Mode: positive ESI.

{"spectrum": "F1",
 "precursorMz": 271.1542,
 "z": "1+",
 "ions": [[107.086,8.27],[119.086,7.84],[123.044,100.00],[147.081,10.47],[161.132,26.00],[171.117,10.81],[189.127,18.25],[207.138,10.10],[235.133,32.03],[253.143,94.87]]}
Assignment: C14H23O5+; most likely C14H22O5 as [M+H]+. No structure assigned. (p = 0.99). tR 2.4 min.
Assigned peaks: 107.086: C8H11+; 119.086: C9H11+; 123.044: C7H7O2+; 147.081: C10H11O+; 161.132: C12H17+; 171.117: C13H15+; 189.127: C13H17O+; 207.138: C13H19O2+; 253.143: C14H21O4+

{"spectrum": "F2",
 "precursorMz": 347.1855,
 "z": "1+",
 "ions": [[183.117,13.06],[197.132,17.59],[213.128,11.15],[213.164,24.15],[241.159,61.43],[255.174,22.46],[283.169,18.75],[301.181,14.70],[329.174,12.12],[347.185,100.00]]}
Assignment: The ion is C20H27O5+. (p = 0.99). tR 3.0 min.
Assigned peaks: 183.117: C14H15+; 197.132: C15H17+; 213.128: C15H17O+; 213.164: C16H21+; 241.159: C17H21O+; 255.174: C18H23O+; 283.169: C19H23O2+; 301.181: C19H25O3+; 347.185: C20H27O5+ precursor

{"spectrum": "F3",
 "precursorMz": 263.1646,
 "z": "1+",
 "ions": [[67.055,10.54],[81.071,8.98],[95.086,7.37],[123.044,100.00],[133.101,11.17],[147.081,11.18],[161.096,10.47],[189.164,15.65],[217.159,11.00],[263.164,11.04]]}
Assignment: The ion is C16H23O3+. (p = 0.99). tR 3.1 min.
Assigned peaks: 67.055: C5H7+; 81.071: C6H9+; 95.086: C7H11+; 123.044: C7H7O2+; 133.101: C10H13+; 147.081: C10H11O+; 161.096: C11H13O+; 189.164: C14H21+; 217.159: C15H21O+; 263.164: C16H23O3+ precursor

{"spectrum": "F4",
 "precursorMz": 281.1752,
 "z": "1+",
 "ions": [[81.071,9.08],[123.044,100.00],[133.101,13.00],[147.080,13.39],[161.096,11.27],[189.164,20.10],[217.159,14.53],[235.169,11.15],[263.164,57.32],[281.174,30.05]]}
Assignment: The ion is C16H25O4+. (p = 1.00). tR 3.1 min.
Assigned peaks: 81.071: C6H9+; 123.044: C7H7O2+; 133.101: C10H13+; 147.080: C10H11O+; 161.096: C11H13O+; 189.164: C14H21+; 217.159: C15H21O+; 235.169: C15H23O2+; 263.164: C16H23O3+; 281.174: C16H25O4+ precursor

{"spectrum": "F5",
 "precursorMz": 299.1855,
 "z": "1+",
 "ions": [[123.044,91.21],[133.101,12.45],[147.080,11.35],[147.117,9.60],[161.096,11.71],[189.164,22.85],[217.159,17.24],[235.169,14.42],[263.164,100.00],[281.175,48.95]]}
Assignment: C16H27O5+; most likely C16H26O5 as [M+H]+. No structure assigned. (p = 0.83). tR 3.1 min.
Assigned peaks: 123.044: C7H7O2+; 133.101: C10H13+; 147.080: C10H11O+; 147.117: C11H15+; 161.096: C11H13O+; 189.164: C14H21+; 217.159: C15H21O+; 263.164: C16H23O3+; 281.175: C16H25O4+

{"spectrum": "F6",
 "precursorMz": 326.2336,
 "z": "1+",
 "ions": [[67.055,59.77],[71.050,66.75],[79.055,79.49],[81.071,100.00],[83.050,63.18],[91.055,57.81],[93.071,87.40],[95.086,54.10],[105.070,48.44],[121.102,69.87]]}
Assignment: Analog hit: 7-hydroxy-1,4a-dimethyl-9-oxo-7-propan-2-yl-2,3,4,4b,5,6,10,10a-octahydrophenanthrene-1-carboxylic acid | CC(C)C1(O)C=C2C(=O)CC3C(C)(C(=O)O)CCCC3(C)C2CC1 | [M+NH4]+ | delta -26.0157 | -C2H2. Formula C18H28O4, [M+NH4]+. Treat the relationship as a lead only. tR 3.1 min.
Assigned peaks: 67.055: C5H7+; 71.050: C4H7O+; 79.055: C6H7+; 81.071: C6H9+; 83.050: C5H7O+; 91.055: C7H7+; 93.071: C7H9+; 95.086: C7H11+; 105.070: C8H9+; 121.102: C9H13+

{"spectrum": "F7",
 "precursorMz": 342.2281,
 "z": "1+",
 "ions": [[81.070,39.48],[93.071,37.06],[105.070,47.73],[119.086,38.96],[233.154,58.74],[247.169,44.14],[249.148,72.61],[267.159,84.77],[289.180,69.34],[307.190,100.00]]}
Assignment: C18H32NO5+; most likely C18H28O5 as [M+NH4]+. No structure assigned. (p = 0.99). tR 3.2 min.
Assigned peaks: 81.070: C6H9+; 93.071: C7H9+; 105.070: C8H9+; 119.086: C9H11+; 233.154: C15H21O2+; 267.159: C15H23O4+; 289.180: C18H25O3+; 307.190: C18H27O4+

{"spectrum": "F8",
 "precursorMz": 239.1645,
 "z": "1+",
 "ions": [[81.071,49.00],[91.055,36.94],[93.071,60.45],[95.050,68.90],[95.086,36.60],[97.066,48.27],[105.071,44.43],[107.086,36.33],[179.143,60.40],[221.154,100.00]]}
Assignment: The ion is C14H23O3+. (p = 0.99). tR 3.3 min.
Assigned peaks: 81.071: C6H9+; 91.055: C7H7+; 93.071: C7H9+; 95.050: C6H7O+; 95.086: C7H11+; 97.066: C6H9O+; 105.071: C8H9+; 107.086: C8H11+; 179.143: C12H19O+; 221.154: C14H21O2+

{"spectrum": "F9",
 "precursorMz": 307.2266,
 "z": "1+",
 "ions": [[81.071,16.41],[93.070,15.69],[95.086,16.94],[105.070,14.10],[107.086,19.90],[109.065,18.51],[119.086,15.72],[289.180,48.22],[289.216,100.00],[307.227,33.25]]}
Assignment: The ion is C19H31O3+. (p = 1.00). tR 3.3 min.
Assigned peaks: 81.071: C6H9+; 93.070: C7H9+; 95.086: C7H11+; 105.070: C8H9+; 107.086: C8H11+; 109.065: C7H9O+; 119.086: C9H11+; 289.216: C19H29O2+; 307.227: C19H31O3+ precursor

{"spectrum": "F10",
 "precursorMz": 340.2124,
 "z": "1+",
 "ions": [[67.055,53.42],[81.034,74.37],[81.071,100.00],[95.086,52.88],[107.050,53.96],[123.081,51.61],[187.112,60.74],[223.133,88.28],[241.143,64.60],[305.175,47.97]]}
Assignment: The ion is C18H30NO5+. (p = 0.95). tR 3.4 min.
Assigned peaks: 67.055: C5H7+; 81.034: C5H5O+; 81.071: C6H9+; 95.086: C7H11+; 107.050: C7H7O+; 123.081: C8H11O+; 187.112: C13H15O+; 223.133: C13H19O3+; 241.143: C13H21O4+; 305.175: C18H25O4+

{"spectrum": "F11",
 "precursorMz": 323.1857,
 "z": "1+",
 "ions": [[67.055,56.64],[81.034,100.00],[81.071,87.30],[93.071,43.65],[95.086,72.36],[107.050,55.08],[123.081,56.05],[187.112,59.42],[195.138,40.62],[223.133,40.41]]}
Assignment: The ion is C18H27O5+. (p = 0.99). tR 3.4 min.
Assigned peaks: 67.055: C5H7+; 81.034: C5H5O+; 81.071: C6H9+; 93.071: C7H9+; 95.086: C7H11+; 107.050: C7H7O+; 123.081: C8H11O+; 187.112: C13H15O+; 195.138: C12H19O2+; 223.133: C13H19O3+

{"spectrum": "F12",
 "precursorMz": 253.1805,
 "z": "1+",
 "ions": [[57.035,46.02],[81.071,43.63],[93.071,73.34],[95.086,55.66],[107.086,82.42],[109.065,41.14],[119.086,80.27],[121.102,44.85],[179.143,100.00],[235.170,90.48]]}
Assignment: The ion is C15H25O3+. (p = 1.00). tR 3.7 min.
Assigned peaks: 57.035: C3H5O+; 81.071: C6H9+; 93.071: C7H9+; 95.086: C7H11+; 107.086: C8H11+; 109.065: C7H9O+; 119.086: C9H11+; 121.102: C9H13+; 179.143: C12H19O+; 235.170: C15H23O2+

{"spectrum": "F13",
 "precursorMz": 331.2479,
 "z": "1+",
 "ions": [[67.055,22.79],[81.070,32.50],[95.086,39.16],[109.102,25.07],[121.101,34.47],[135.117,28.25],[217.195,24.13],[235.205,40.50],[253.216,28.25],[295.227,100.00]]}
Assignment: C18H35O5+; most likely C18H34O5 as [M+H]+. No structure assigned. (p = 0.99). tR 3.7 min.
Assigned peaks: 67.055: C5H7+; 81.070: C6H9+; 95.086: C7H11+; 109.102: C8H13+; 121.101: C9H13+; 135.117: C10H15+; 217.195: C16H25+; 235.205: C16H27O+; 253.216: C16H29O2+; 295.227: C18H31O3+

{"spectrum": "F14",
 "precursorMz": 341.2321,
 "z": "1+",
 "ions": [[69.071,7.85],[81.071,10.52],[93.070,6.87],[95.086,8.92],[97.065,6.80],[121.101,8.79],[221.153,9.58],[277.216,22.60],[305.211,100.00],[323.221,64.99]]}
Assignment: The ion is C19H33O5+. (p = 0.98). tR 3.7 min.
Assigned peaks: 69.071: C5H9+; 81.071: C6H9+; 93.070: C7H9+; 95.086: C7H11+; 97.065: C6H9O+; 121.101: C9H13+; 277.216: C18H29O2+; 305.211: C19H29O3+

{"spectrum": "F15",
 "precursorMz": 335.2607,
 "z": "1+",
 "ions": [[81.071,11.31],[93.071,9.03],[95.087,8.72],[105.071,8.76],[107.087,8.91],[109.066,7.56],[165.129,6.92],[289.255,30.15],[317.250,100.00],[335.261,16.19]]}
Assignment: The ion is C21H35O3+. (p = 0.99). tR 3.9 min.
Assigned peaks: 93.071: C7H9+; 95.087: C7H11+; 105.071: C8H9+; 107.087: C8H11+; 109.066: C7H9O+; 165.129: C11H17O+; 289.255: C20H33O+; 317.250: C21H33O2+; 335.261: C21H35O3+ precursor

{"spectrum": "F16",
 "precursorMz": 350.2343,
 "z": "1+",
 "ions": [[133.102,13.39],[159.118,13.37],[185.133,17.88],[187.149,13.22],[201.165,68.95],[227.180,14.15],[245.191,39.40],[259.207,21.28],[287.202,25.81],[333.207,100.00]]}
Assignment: C20H32NO4+; most likely C20H28O4 as [M+NH4]+. No structure assigned. (p = 0.93). tR 3.9 min.
Assigned peaks: 133.102: C10H13+; 159.118: C12H15+; 185.133: C14H17+; 187.149: C14H19+; 201.165: C15H21+; 227.180: C17H23+; 245.191: C17H25O+; 259.207: C18H27O+; 287.202: C19H27O2+; 333.207: C20H29O4+

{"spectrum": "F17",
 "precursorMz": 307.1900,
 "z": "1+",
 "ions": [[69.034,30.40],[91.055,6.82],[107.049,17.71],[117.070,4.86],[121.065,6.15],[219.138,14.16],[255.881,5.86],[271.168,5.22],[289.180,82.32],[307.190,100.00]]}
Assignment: The ion is C18H27O4+. (p = 0.97). tR 4.0 min.
Assigned peaks: 69.034: C4H5O+; 91.055: C7H7+; 107.049: C7H7O+; 117.070: C9H9+; 121.065: C8H9O+; 219.138: C14H19O2+; 289.180: C18H25O3+; 307.190: C18H27O4+ precursor

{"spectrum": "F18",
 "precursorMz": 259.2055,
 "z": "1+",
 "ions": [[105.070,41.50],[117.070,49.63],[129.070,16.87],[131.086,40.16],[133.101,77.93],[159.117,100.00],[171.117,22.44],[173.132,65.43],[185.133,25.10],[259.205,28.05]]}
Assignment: The ion is C18H27O+. Likely class: Fatty Acyls. (p = 1.00). tR 4.1 min.
Assigned peaks: 105.070: C8H9+; 117.070: C9H9+; 129.070: C10H9+; 131.086: C10H11+; 133.101: C10H13+; 159.117: C12H15+; 171.117: C13H15+; 173.132: C13H17+; 185.133: C14H17+; 259.205: C18H27O+ precursor

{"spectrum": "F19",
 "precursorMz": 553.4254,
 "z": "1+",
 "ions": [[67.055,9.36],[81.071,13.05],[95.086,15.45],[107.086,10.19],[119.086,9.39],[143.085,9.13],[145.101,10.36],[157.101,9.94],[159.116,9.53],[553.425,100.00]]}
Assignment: Level 3: related to the [M+H]+ ion of Panaxatriol, CC1(C)CCCC(C)(C2CCC3(C)C2C(O)CC2C4(C)CCC(O)C(C)(C)C4C(O)CC23C)O1, with +C6H4 (+76.0313 Da). Ion C36H57O4+, neutral C36H56O4. Treat the relationship as a lead only. tR 4.2 min.
Assigned peaks: 67.055: C5H7+; 81.071: C6H9+; 95.086: C7H11+; 107.086: C8H11+; 119.086: C9H11+; 143.085: C11H11+; 145.101: C11H13+; 157.101: C12H13+; 553.425: C36H57O4+ precursor

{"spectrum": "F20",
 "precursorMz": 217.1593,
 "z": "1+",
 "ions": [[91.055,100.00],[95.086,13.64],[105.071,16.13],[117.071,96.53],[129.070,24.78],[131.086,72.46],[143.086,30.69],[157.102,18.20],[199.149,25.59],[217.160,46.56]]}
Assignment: The ion is C15H21O+. (p = 1.00). tR 4.3 min.
Assigned peaks: 91.055: C7H7+; 95.086: C7H11+; 105.071: C8H9+; 117.071: C9H9+; 129.070: C10H9+; 131.086: C10H11+; 143.086: C11H11+; 157.102: C12H13+; 199.149: C15H19+; 217.160: C15H21O+ precursor

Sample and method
Organism or sample type: Omphalea bracteata
MS platform: Q Exactive
Extract: ethyl acetate (100%)
Material: leaves
Method: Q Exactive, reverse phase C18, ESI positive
Dataset: sdiv ecometabolomics toydataset
